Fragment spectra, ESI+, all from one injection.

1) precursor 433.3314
69.0705  12 C5H9+, 73.0653  2, 97.0651  5 C6H9O+, 115.0757  7 C6H11O2+, 125.0961  26 C8H13O+, 127.1119  3, 147.1165  3, 159.1173  2, 253.1951  16, 271.2054  70 C19H27O+, 283.2422  5 C21H31+, 289.2162  100 C19H29O2+, 301.2523  4, 415.3203  3, 433.3311  29 C27H45O4+ precursor
Assignment: Ion formula C27H45O4+; adduct and structure open. Elutes at 409 s.

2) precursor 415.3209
69.0706  3, 85.0653  17 C5H9O+, 121.1015  3, 145.1005  2, 151.1115  2, 161.1325  15 C12H17+, 163.1119  10 C11H15O+, 167.0704  5 C9H11O3+, 181.1228  4 C11H17O2+, 215.1797  3, 253.1950  6 C19H25+, 255.2102  18 C19H27+, 271.2056  8 C19H27O+, 273.2210  100 C19H29O+, 283.2422  4 C21H31+, 336.6861  2, 397.3100  9 C27H41O2+ loss of H2O, 415.3207  26 C27H43O3+ precursor
Assignment: Ion formula C27H43O3+; adduct and structure open. Elutes at 399 s.

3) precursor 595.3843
66.9496  2, 69.0705  11 C5H9+, 81.0702  2, 85.0290  7 C4H5O2+, 115.0759  7 C6H11O2+, 125.0963  11 C8H13O+, 145.1013  4, 147.1165  4 C11H15+, 253.1950  32 C19H25+, 271.2056  100 C19H27O+, 283.2422  7 C21H31+, 289.2159  22 C19H29O2+, 336.6722  6, 336.7074  3, 397.3097  3, 433.3286  6, 451.2697  8 C25H39O7+, 595.3822  7 C33H55O9+ precursor
Assignment: Likely formula C33H54O9 ([M+H]+, ion C33H55O9+). Likely class: Steroids and steroid derivatives. Elutes at 408 s.

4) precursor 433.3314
69.0708  9 C5H9+, 125.0964  24 C8H13O+, 130.9546  4, 147.1175  5 C11H15+, 159.1171  5 C12H15+, 181.0503  4 C9H9O4+, 206.1628  4, 213.9365  4, 249.2507  4, 253.1938  20, 271.2053  75 C19H27O+, 273.2224  9, 283.2437  4, 289.2162  100 C19H29O2+, 301.2543  5, 314.9121  5, 415.3171  6, 433.3306  32 C27H45O4+ precursor
Assignment: Likely formula C27H44O4 ([M+H]+, ion C27H45O4+). Likely class: Prenol lipids. Elutes at 403 s.
Structure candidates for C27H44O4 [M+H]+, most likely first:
  Gitogenin, CC1CCC2(OC1)OC1CC3C4CCC5CC(O)C(O)CC5(C)C4CCC3(C)C1C2C: 0.30
  CC1CCC2(OC1)OC1CC3C4CCC5C(O)C(O)CCC5(C)C4CCC3(C)C1C2C: 0.13
  5beta-spirostan-1beta,3alpha-diol, CC1CCC2(OC1)OC1CC3C4CCC5CC(O)CC(O)C5(C)C4CCC3(C)C1C2C: 0.08
  Chlorogenin, CC1CCC2(OC1)OC1CC3C4CC(O)C5CC(O)CCC5(C)C4CCC3(C)C1C2C: 0.05
  CC1CCC2(OC1)OC1CC3C4CCC5CCC(O)C(O)C5(C)C4CCC3(C)C1C2C: 0.04
  something else: 0.40

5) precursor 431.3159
69.0706  28, 97.0651  8 C6H9O+, 115.0754  7, 133.1012  15 C10H13+, 147.1170  9 C11H15+, 173.1323  8 C13H17+, 183.1381  10, 187.1480  12 C14H19+, 269.1895  8 C19H25O+, 271.2053  8, 281.2262  25 C21H29+, 287.2003  8 C19H27O2+, 289.2157  9, 299.2368  85 C21H31O+, 317.2474  24 C21H33O2+, 395.2946  60 C27H39O2+ loss of 2 H2O, 413.3047  100 C27H41O3+ loss of H2O, 431.3154  88 C27H43O4+ precursor
Assignment: C27H42O4, [M+H]+: Hecogenin or an isomer (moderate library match). CC1CCC2(OC1)OC1CC3C4CCC5CC(O)CCC5(C)C4CC(=O)C3(C)C1C2C. Elutes at 400 s.

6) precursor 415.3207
69.0705  28 C5H9+, 81.0703  9 C6H9+, 97.0654  13 C6H9O+, 115.0757  17 C6H11O2+, 121.1013  9 C9H13+, 159.1172  9 C12H15+, 161.1323  16 C12H17+, 181.1221  9 C11H17O2+, 215.1795  20 C16H23+, 253.1949  82 C19H25+, 255.2102  13 C19H27+, 271.2054  100 C19H27O+, 273.2211  31 C19H29O+, 283.2412  46 C21H31+, 301.2524  18 C21H33O+, 379.2982  20, 397.3095  48 C27H41O2+ loss of H2O, 415.3203  86 C27H43O3+ precursor
Assignment: Ion formula C27H43O3+; adduct and structure open. Elutes at 402 s.

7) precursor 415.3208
69.0705  18 C5H9+, 85.0654  7 C5H9O+, 97.0652  8 C6H9O+, 115.0759  13 C6H11O2+, 125.0961  8 C8H13O+, 135.1169  8 C10H15+, 161.1326  7 C12H17+, 215.1798  15 C16H23+, 229.1948  8 C17H25+, 253.1950  56 C19H25+, 255.2095  9, 271.2054  77 C19H27O+, 273.2215  34 C19H29O+, 283.2416  38 C21H31+, 301.2528  12 C21H33O+, 379.2991  11 C27H39O+ loss of 2 H2O, 397.3104  36 C27H41O2+ loss of H2O, 415.3204  100 C27H43O3+ precursor
Assignment: Ion formula C27H43O3+; adduct and structure open. May be an in-source fragment. Elutes at 405 s.

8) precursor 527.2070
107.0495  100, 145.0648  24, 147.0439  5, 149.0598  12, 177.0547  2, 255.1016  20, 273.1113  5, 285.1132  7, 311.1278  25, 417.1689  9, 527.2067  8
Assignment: Unassigned. Elutes at 405 s.

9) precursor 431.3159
69.0705  10 C5H9+, 133.1013  6 C10H13+, 147.1166  5 C11H15+, 183.1375  5 C11H19O2+, 187.1478  6 C14H19+, 251.1807  6, 269.1876  7, 271.2061  12 C19H27O+, 287.2003  20 C19H27O2+, 289.2158  13 C19H29O2+, 299.2366  41 C21H31O+, 317.2469  13 C21H33O2+, 332.6838  5, 336.6575  10, 336.6946  12, 395.2963  22, 413.3049  54 C27H41O3+ loss of H2O, 431.3145  100 C27H43O4+ precursor
Assignment: Ion formula C27H43O4+; adduct and structure open. May be an in-source fragment. Elutes at 402 s.

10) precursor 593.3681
69.0705  18 C5H9+, 85.0289  12 C4H5O2+, 91.0397  15 C3H7O3+, 115.0755  15 C6H11O2+, 133.1012  10 C10H13+, 145.0493  9 C6H9O4+, 147.1166  14 C11H15+, 187.1484  10 C14H19+, 281.2270  39 C21H29+, 299.2375  56 C21H31O+, 317.2474  10 C21H33O2+, 377.2836  12, 395.2932  13, 413.3064  8, 461.2902  22 C27H41O6+, 557.3481  56 C33H49O7+ loss of 2 H2O, 575.3574  100 C33H51O8+ loss of H2O, 593.3691  57 C33H53O9+ precursor
Assignment: Likely formula C33H52O9 ([M+H]+, ion C33H53O9+). Elutes at 397 s.

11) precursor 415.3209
69.0707  12 C5H9+, 85.0653  21 C5H9O+, 115.0757  7 C6H11O2+, 135.1167  5 C10H15+, 147.1161  5 C11H15+, 161.1324  16 C12H17+, 163.1119  15 C11H15O+, 181.1220  6 C11H17O2+, 215.1792  8 C16H23+, 253.1946  22 C19H25+, 255.2109  17 C19H27+, 271.2055  33 C19H27O+, 273.2211  100 C19H29O+, 283.2414  14 C21H31+, 301.2516  6, 379.2995  7 C27H39O+ loss of 2 H2O, 397.3095  26 C27H41O2+ loss of H2O, 415.3200  68 C27H43O3+ precursor
Assignment: Ion formula C27H43O3+; adduct and structure open. Elutes at 404 s.

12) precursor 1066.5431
85.0289  26 C4H5O2+, 91.0398  9, 97.0289  16 C5H5O2+, 115.0390  18, 127.0391  15, 145.0495  36 C6H9O4+, 163.0599  35 C6H11O5+, 281.2280  7, 295.1031  16 C11H19O9+, 299.2369  18, 317.2474  10, 325.1127  11 C12H21O10+, 395.2951  8, 413.3042  24, 431.3156  100 C27H43O4+, 557.3495  8, 575.3581  21, 593.3687  97 C33H53O9+
Assignment: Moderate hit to Terrestrosin D, CC1CCC2(OC1)OC1CC3C4CCC5CC(OC6OC(CO)C(OC7OC(CO)C(O)C(OC8OCC(O)C(O)C8O)C7OC7OC(CO)C(O)C(O)C7O)C(O)C6O)CCC5(C)C4CC(=O)C3(C)C1C2C; C50H80O23 as [M+NH4]+. The formula is firmer than the structure. Compound class: Lipids and lipid-like molecules > Steroids and steroid derivatives. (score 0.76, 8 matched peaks). Elutes at 407 s.

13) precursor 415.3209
69.0707  15 C5H9+, 85.0653  15 C5H9O+, 121.1014  7 C9H13+, 147.1166  6 C11H15+, 161.1325  19 C12H17+, 163.1116  10 C11H15O+, 167.0701  6 C9H11O3+, 181.1222  6 C11H17O2+, 215.1790  9 C16H23+, 253.1947  30 C19H25+, 255.2101  21 C19H27+, 271.2055  42 C19H27O+, 273.2212  100 C19H29O+, 283.2413  18 C21H31+, 301.2528  7 C21H33O+, 379.2986  9 C27H39O+ loss of 2 H2O, 397.3095  30 C27H41O2+ loss of H2O, 415.3201  67 C27H43O3+ precursor
Assignment: Ion formula C27H43O3+; adduct and structure open. Elutes at 400 s.

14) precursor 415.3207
69.0706  34 C5H9+, 85.0654  9 C5H9O+, 97.0651  14 C6H9O+, 115.0757  20 C6H11O2+, 159.1170  12 C12H15+, 161.1325  19 C12H17+, 173.1322  10 C13H17+, 215.1793  23 C16H23+, 229.1946  12 C17H25+, 253.1948  83 C19H25+, 255.2104  18 C19H27+, 271.2054  100 C19H27O+, 273.2210  50 C19H29O+, 283.2416  51 C21H31+, 301.2527  18 C21H33O+, 379.2991  21 C27H39O+ loss of 2 H2O, 397.3098  62 C27H41O2+ loss of H2O, 415.3202  99 C27H43O3+ precursor
Assignment: Ion formula C27H43O3+; adduct and structure open. Elutes at 402 s.
Structure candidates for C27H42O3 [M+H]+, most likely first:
  Smilagenone, CC1CCC2(OC1)OC1CC3C4CCC5CC(=O)CCC5(C)C4CCC3(C)C1C2C: 0.22
  CC1CCC2(OC1)OC1C(=O)C3C4CCC5CCCCC5(C)C4CCC3(C)C1C2C: 0.04
  something else: 0.74

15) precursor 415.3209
69.0706  26 C5H9+, 97.0651  12 C6H9O+, 115.0756  19 C6H11O2+, 121.1014  7 C9H13+, 147.1171  8 C11H15+, 159.1169  9 C12H15+, 161.1325  9 C12H17+, 173.1328  8 C13H17+, 215.1795  20 C16H23+, 253.1950  75 C19H25+, 255.2105  8 C19H27+, 271.2055  100 C19H27O+, 273.2213  10 C19H29O+, 283.2419  44 C21H31+, 301.2525  19 C21H33O+, 379.2989  16 C27H39O+ loss of 2 H2O, 397.3101  49 C27H41O2+ loss of H2O, 415.3204  97 C27H43O3+ precursor
Assignment: Ion formula C27H43O3+; adduct and structure open. May be an in-source fragment. Elutes at 409 s.

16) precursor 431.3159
69.0707  25 C5H9+, 95.0860  9, 133.1011  13, 161.1332  7, 171.1173  9, 173.1328  11 C13H17+, 183.1385  8, 187.1481  14 C14H19+, 269.1894  11, 271.2053  11, 281.2264  19 C21H29+, 287.1993  11, 289.2162  10, 299.2369  74 C21H31O+, 317.2477  23 C21H33O2+, 395.2941  55 C27H39O2+ loss of 2 H2O, 413.3047  96 C27H41O3+ loss of H2O, 431.3149  100 C27H43O4+ precursor
Assignment: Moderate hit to Hecogenin, C12CC3C4CCC5CC(O)CCC5(C)C4CC(=O)C3(C)C1C(C)C1(CCC(C)CO1)O2; C27H42O4 as [M+H]+. The formula is firmer than the structure. Compound class: Lipids and lipid-like molecules / Prenol lipids. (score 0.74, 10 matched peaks) Co-elutes with scan 12, which gives this ion as a fragment: possibly formed in the source. Elutes at 404 s.

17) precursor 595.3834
69.0706  6 C5H9+, 85.0290  5 C4H5O2+, 95.0860  5 C7H11+, 115.0757  6 C6H11O2+, 125.0960  9 C8H13O+, 147.1163  5 C11H15+, 229.1958  10 C17H25+, 247.2050  6 C17H27O+, 253.1952  32 C19H25+, 271.2052  100 C19H27O+, 283.2412  6 C21H31+, 289.2162  30 C19H29O2+, 397.3078  5, 415.3205  12 C27H43O3+, 433.3297  10, 451.2688  12 C25H39O7+, 577.3630  8, 595.3771  10 C33H55O9+ precursor
Assignment: Likely formula C33H54O9 ([M+H]+, ion C33H55O9+). Elutes at 397 s.

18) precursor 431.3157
69.0706  31 C5H9+, 97.0648  8 C6H9O+, 115.0755  7, 125.0963  7, 133.1013  12, 147.1166  7 C11H15+, 159.1172  6, 173.1323  7 C13H17+, 183.1376  10, 187.1482  10 C14H19+, 269.1902  9, 281.2263  18 C21H29+, 287.1995  10, 299.2368  73 C21H31O+, 317.2477  21 C21H33O2+, 395.2941  52 C27H39O2+ loss of 2 H2O, 413.3045  98 C27H41O3+ loss of H2O, 431.3154  100 C27H43O4+ precursor
Assignment: Level 3: C27H42O4 | [M+H]+ | Hecogenin or isomer | CC1CCC2(OC1)OC1CC3C4CCC5CC(O)CCC5(C)C4CC(=O)C3(C)C1C2C. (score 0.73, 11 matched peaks) Possibly an in-source product of scan 12. Elutes at 407 s.

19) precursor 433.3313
69.0704  12 C5H9+, 97.0652  5 C6H9O+, 115.0754  6 C6H11O2+, 121.1014  2, 125.0963  20 C8H13O+, 127.1120  4 C8H15O+, 147.1165  3, 253.1953  16, 271.2054  72 C19H27O+, 283.2421  4, 289.2160  100 C19H29O2+, 301.2496  2, 415.3185  3, 433.3310  28 C27H45O4+ precursor
Assignment: Likely formula C27H44O4 ([M+H]+, ion C27H45O4+). Elutes at 402 s.
Structure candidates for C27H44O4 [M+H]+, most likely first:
  Gitogenin, CC1CCC2(OC1)OC1CC3C4CCC5CC(O)C(O)CC5(C)C4CCC3(C)C1C2C: 0.30
  CC1CCC2(OC1)OC1CC3C4CCC5C(O)C(O)CCC5(C)C4CCC3(C)C1C2C: 0.13
  5beta-spirostan-1beta,3alpha-diol, CC1CCC2(OC1)OC1CC3C4CCC5CC(O)CC(O)C5(C)C4CCC3(C)C1C2C: 0.08
  Chlorogenin, CC1CCC2(OC1)OC1CC3C4CC(O)C5CC(O)CCC5(C)C4CCC3(C)C1C2C: 0.05
  CC1CCC2(OC1)OC1CC3C4CCC5CCC(O)C(O)C5(C)C4CCC3(C)C1C2C: 0.04
  something else: 0.40

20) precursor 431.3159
69.0705  30 C5H9+, 97.0652  9 C6H9O+, 107.0858  6 C8H11+, 115.0756  9, 133.1016  14, 147.1167  8 C11H15+, 173.1326  7 C13H17+, 183.1380  9, 187.1481  14 C14H19+, 246.1123  17, 269.1898  7, 281.2263  27 C21H29+, 287.2003  6, 299.2368  83 C21H31O+, 317.2471  19 C21H33O2+, 395.2945  52 C27H39O2+ loss of 2 H2O, 413.3049  100 C27H41O3+ loss of H2O, 431.3153  96 C27H43O4+ precursor
Assignment: Tentative: Hecogenin (C27H42O4, [M+H]+), CC1CCC2(OC1)OC1CC3C4CCC5CC(O)CCC5(C)C4CC(=O)C3(C)C1C2C, or a close isomer. Belongs to Prenol lipids. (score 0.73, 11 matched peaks). Elutes at 406 s.

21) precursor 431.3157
69.0706  22 C5H9+, 115.0759  10, 133.1012  8, 147.1173  7 C11H15+, 183.1379  6, 185.1327  6, 187.1483  10 C14H19+, 231.1744  7, 269.1913  8, 271.2065  10, 281.2251  18, 287.2008  13, 289.2161  11, 299.2370  61 C21H31O+, 317.2483  23 C21H33O2+, 395.2947  41 C27H39O2+ loss of 2 H2O, 413.3043  95 C27H41O3+ loss of H2O, 431.3145  100 C27H43O4+ precursor
Assignment: Level 3: C27H42O4 | [M+H]+ | Hecogenin or isomer | C12CCC3C(CC(=O)C4(C)C3CC3OC5(CCC(C)CO5)C(C)C34)C1(C)CCC(O)C2. Class: Lipids and lipid-like molecules > Prenol lipids. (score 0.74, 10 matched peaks). Elutes at 401 s.

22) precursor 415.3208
69.0706  31 C5H9+, 97.0655  10 C6H9O+, 109.1020  8 C8H13+, 115.0753  24 C6H11O2+, 121.1018  10 C9H13+, 125.0965  8 C8H13O+, 175.1482  8 C13H19+, 181.1227  10 C11H17O2+, 215.1804  15 C16H23+, 229.1959  10 C17H25+, 253.1947  67 C19H25+, 271.2054  100 C19H27O+, 273.2225  14, 283.2422  41 C21H31+, 301.2523  19 C21H33O+, 379.2971  16, 397.3105  45 C27H41O2+ loss of H2O, 415.3200  96 C27H43O3+ precursor
Assignment: Ion formula C27H43O3+; adduct and structure open. May be an in-source fragment. Elutes at 407 s.

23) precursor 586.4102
95.0859  32 C7H11+, 109.1015  53 C8H13+, 130.0500  100 C5H8NO3+, 135.1168  36 C10H15+, 161.1325  32 C12H17+, 173.1326  32 C13H17+, 175.1481  40 C13H19+, 189.1637  34 C14H21+, 191.1793  91 C14H23+, 203.1792  42 C15H23+, 257.2260  54 C19H29+, 271.2418  36 C20H31+, 297.2574  31 C22H33+, 393.3516  57 C29H45+, 411.3620  90 C29H47O+, 421.3464  85 C30H45O+, 439.3567  61 C30H47O2+, 568.3994  75 C35H54NO5+ loss of H2O
Assignment: Ion formula C35H56NO6+; adduct and structure open. Elutes at 397 s.

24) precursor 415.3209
69.0706  21 C5H9+, 85.0653  9 C5H9O+, 97.0651  10 C6H9O+, 115.0754  12 C6H11O2+, 147.1168  11 C11H15+, 159.1169  8 C12H15+, 161.1327  19 C12H17+, 163.1118  11 C11H15O+, 215.1797  22 C16H23+, 253.1946  54 C19H25+, 255.2101  14 C19H27+, 271.2054  65 C19H27O+, 273.2209  75 C19H29O+, 283.2422  35 C21H31+, 301.2527  11 C21H33O+, 379.3001  10 C27H39O+ loss of 2 H2O, 397.3094  46 C27H41O2+ loss of H2O, 415.3204  100 C27H43O3+ precursor
Assignment: Ion formula C27H43O3+; adduct and structure open. Elutes at 403 s.

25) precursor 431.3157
69.0707  30 C5H9+, 97.0653  9 C6H9O+, 107.0858  8 C8H11+, 115.0759  8, 133.1013  15, 135.1168  9, 147.1168  10 C11H15+, 173.1323  12 C13H17+, 183.1375  11, 187.1482  8 C14H19+, 269.1906  13, 271.2050  8, 281.2271  26 C21H29+, 299.2368  90 C21H31O+, 317.2482  27 C21H33O2+, 395.2942  67 C27H39O2+ loss of 2 H2O, 413.3048  95 C27H41O3+ loss of H2O, 431.3151  100 C27H43O4+ precursor
Assignment: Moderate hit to Hecogenin, CC1CCC2(OC1)OC1CC3C4CCC5CC(O)CCC5(C)C4CC(=O)C3(C)C1C2C; C27H42O4 as [M+H]+. The formula is firmer than the structure. (Prenol lipids). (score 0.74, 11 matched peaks). Elutes at 398 s.

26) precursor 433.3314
69.0706  11 C5H9+, 97.0651  4, 115.0757  8 C6H11O2+, 125.0878  3, 125.0962  21 C8H13O+, 127.1122  2, 147.1163  5 C11H15+, 161.1325  3, 167.0715  2, 171.1179  2, 253.1945  16, 271.2054  75 C19H27O+, 283.2430  5 C21H31+, 289.2160  100 C19H29O2+, 301.2513  4, 336.6837  4, 415.3178  6, 433.3309  27 C27H45O4+ precursor
Assignment: Likely formula C27H44O4 ([M+H]+, ion C27H45O4+). Elutes at 405 s.
Structure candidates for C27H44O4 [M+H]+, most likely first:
  Gitogenin, CC1CCC2(OC1)OC1CC3C4CCC5CC(O)C(O)CC5(C)C4CCC3(C)C1C2C: 0.30
  CC1CCC2(OC1)OC1CC3C4CCC5C(O)C(O)CCC5(C)C4CCC3(C)C1C2C: 0.13
  5beta-spirostan-1beta,3alpha-diol, CC1CCC2(OC1)OC1CC3C4CCC5CC(O)CC(O)C5(C)C4CCC3(C)C1C2C: 0.08
  Chlorogenin, CC1CCC2(OC1)OC1CC3C4CC(O)C5CC(O)CCC5(C)C4CCC3(C)C1C2C: 0.05
  CC1CCC2(OC1)OC1CC3C4CCC5CCC(O)C(O)C5(C)C4CCC3(C)C1C2C: 0.04
  something else: 0.40

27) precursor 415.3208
69.0705  30 C5H9+, 99.0812  7 C6H11O+, 115.0760  14 C6H11O2+, 121.1014  7 C9H13+, 125.0965  9 C8H13O+, 135.1172  8 C10H15+, 159.1176  9 C12H15+, 161.1331  7 C12H17+, 215.1806  17, 253.1949  58 C19H25+, 255.2107  10 C19H27+, 271.2054  76 C19H27O+, 273.2205  27 C19H29O+, 283.2424  30 C21H31+, 301.2528  15 C21H33O+, 379.2999  15 C27H39O+ loss of 2 H2O, 397.3092  47 C27H41O2+ loss of H2O, 415.3203  100 C27H43O3+ precursor
Assignment: Ion formula C27H43O3+; adduct and structure open. May be an in-source fragment. Elutes at 408 s.

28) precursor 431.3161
69.0706  29, 97.0651  8 C6H9O+, 133.1008  15 C10H13+, 135.1168  7 C10H15+, 147.1168  10 C11H15+, 173.1322  10 C13H17+, 183.1380  10, 185.1319  9 C14H17+, 187.1479  12 C14H19+, 269.1902  10 C19H25O+, 281.2263  28 C21H29+, 287.2005  10 C19H27O2+, 289.2168  8, 299.2368  77 C21H31O+, 317.2476  22 C21H33O2+, 395.2941  63 C27H39O2+ loss of 2 H2O, 413.3047  100 C27H41O3+ loss of H2O, 431.3153  88 C27H43O4+ precursor
Assignment: [M+H]+ of C27H42O4. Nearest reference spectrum Hecogenin, CC1CCC2(OC1)OC1CC3C4CCC5CC(O)CCC5(C)C4CC(=O)C3(C)C1C2C; the fit is partial, so an isomer is as likely. Elutes at 399 s.

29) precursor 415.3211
69.0705  3, 85.0654  17 C5H9O+, 119.0856  2, 121.1019  3, 135.1173  2, 147.1169  2, 161.1322  15 C12H17+, 163.1119  7 C11H15O+, 167.0702  2, 177.1281  2, 181.1219  4, 253.1956  6 C19H25+, 255.2105  22 C19H27+, 271.2054  10 C19H27O+, 273.2209  100 C19H29O+, 283.2418  3, 397.3120  10, 415.3209  29 C27H43O3+ precursor
Assignment: Ion formula C27H43O3+; adduct and structure open. Elutes at 399 s.

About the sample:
Organism or sample type: Agave tequilana
MS platform: Orbitrap Fusion
Sample: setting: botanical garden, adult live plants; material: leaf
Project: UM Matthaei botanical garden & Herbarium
